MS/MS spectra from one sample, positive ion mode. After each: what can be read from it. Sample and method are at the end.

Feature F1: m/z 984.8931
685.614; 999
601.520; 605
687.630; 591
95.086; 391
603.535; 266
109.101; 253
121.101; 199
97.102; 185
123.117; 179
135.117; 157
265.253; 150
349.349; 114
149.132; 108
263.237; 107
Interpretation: triacylglycerol; TG 60:4; C63H114O6; [M+NH4]+. Retention time: 72.4 min.
Peaks: m/z 95.086 C7H11+ | m/z 97.102 C7H13+ | m/z 109.101 C8H13+ | m/z 121.101 C9H13+ | m/z 123.117 C9H15+ | m/z 135.117 C10H15+ | m/z 149.132 C11H17+ | m/z 263.237 C18H31O+ | m/z 265.253 C18H33O+ | m/z 601.520 C39H69O4+ | m/z 603.535 C39H71O4+ | m/z 685.614 C45H81O4+ | m/z 687.630 C45H83O4+

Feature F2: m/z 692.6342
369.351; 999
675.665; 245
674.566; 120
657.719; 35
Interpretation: Level 3: CE 20:3 | C47H78O2 | [M+NH4]+. Double-bond position and branching are not determined. Retention time: 72.3 min.
Peaks: m/z 369.351 C27H45+

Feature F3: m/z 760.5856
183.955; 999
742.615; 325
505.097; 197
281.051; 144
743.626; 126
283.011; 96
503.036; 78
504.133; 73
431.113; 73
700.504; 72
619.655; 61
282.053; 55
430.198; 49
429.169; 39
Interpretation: Composition C42H83NO8P+; not identified further. Retention time: 82.2 min.

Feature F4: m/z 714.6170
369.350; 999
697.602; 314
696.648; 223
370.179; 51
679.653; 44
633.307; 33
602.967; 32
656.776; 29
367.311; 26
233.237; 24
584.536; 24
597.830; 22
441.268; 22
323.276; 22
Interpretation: Lipid: CE 22:6 (C49H76O2, [M+NH4]+). Retention time: 71.3 min.

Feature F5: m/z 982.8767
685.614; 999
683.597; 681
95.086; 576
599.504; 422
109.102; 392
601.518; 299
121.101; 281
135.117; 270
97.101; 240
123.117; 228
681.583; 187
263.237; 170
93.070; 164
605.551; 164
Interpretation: [M+NH4]+ of TG 60:5, C63H112O6 (rule-based lipid annotation). Retention time: 71.9 min.
Peaks: m/z 93.070 C7H9+ | m/z 95.086 C7H11+ | m/z 97.101 C7H13+ | m/z 109.102 C8H13+ | m/z 121.101 C9H13+ | m/z 123.117 C9H15+ | m/z 135.117 C10H15+ | m/z 263.237 C18H31O+ | m/z 599.504 C39H67O4+ | m/z 601.518 C39H69O4+ | m/z 605.551 C39H73O4+ | m/z 681.583 C45H77O4+ | m/z 683.597 C45H79O4+ | m/z 685.614 C45H81O4+

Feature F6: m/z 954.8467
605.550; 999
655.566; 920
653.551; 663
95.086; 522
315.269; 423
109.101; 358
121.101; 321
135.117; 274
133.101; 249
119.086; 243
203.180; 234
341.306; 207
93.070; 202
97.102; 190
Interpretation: [M+NH4]+ of TG 58:5, C61H108O6 (rule-based lipid annotation). Retention time: 71.5 min.
Peaks: m/z 93.070 C7H9+ | m/z 95.086 C7H11+ | m/z 97.102 C7H13+ | m/z 109.101 C8H13+ | m/z 119.086 C9H11+ | m/z 121.101 C9H13+ | m/z 133.101 C10H13+ | m/z 135.117 C10H15+ | m/z 203.180 C15H23+ | m/z 315.269 C22H35O+ | m/z 341.306 C21H41O3+ | m/z 605.550 C39H73O4+ | m/z 653.551 C43H73O4+ | m/z 655.566 C43H75O4+

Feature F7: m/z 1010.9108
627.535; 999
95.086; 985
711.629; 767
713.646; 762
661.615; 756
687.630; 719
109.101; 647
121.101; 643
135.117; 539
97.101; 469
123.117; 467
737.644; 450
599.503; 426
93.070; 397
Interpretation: [M+NH4]+ of TG 62:5, C65H116O6 (rule-based lipid annotation). Retention time: 72.6 min.
Peaks: m/z 93.070 C7H9+ | m/z 95.086 C7H11+ | m/z 97.101 C7H13+ | m/z 109.101 C8H13+ | m/z 121.101 C9H13+ | m/z 123.117 C9H15+ | m/z 135.117 C10H15+ | m/z 599.503 C39H67O4+ | m/z 627.535 C41H71O4+ | m/z 661.615 C43H81O4+ | m/z 687.630 C45H83O4+ | m/z 711.629 C47H83O4+ | m/z 713.646 C47H85O4+ | m/z 737.644 C49H85O4+

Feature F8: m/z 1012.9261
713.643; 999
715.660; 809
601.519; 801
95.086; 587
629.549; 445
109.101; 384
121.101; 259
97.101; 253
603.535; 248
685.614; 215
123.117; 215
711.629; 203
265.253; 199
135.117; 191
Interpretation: Lipid: TG 62:4 (C65H118O6, [M+NH4]+). Sum composition; the individual chains are not resolved. Retention time: 73.0 min.
Peaks: m/z 95.086 C7H11+ | m/z 97.101 C7H13+ | m/z 109.101 C8H13+ | m/z 121.101 C9H13+ | m/z 123.117 C9H15+ | m/z 135.117 C10H15+ | m/z 265.253 C18H33O+ | m/z 601.519 C39H69O4+ | m/z 603.535 C39H71O4+ | m/z 629.549 C41H73O4+ | m/z 685.614 C45H81O4+ | m/z 711.629 C47H83O4+ | m/z 713.643 C47H85O4+ | m/z 715.660 C47H87O4+

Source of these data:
Organism: Mus musculus
Instrument: LTQ Orbitrap Velos Pro
Sample metadata: material: lung; time: 2 days; method: lipidomics LC-MS/MS positive mode, LTQ Orbitrap Velos Pro
Study: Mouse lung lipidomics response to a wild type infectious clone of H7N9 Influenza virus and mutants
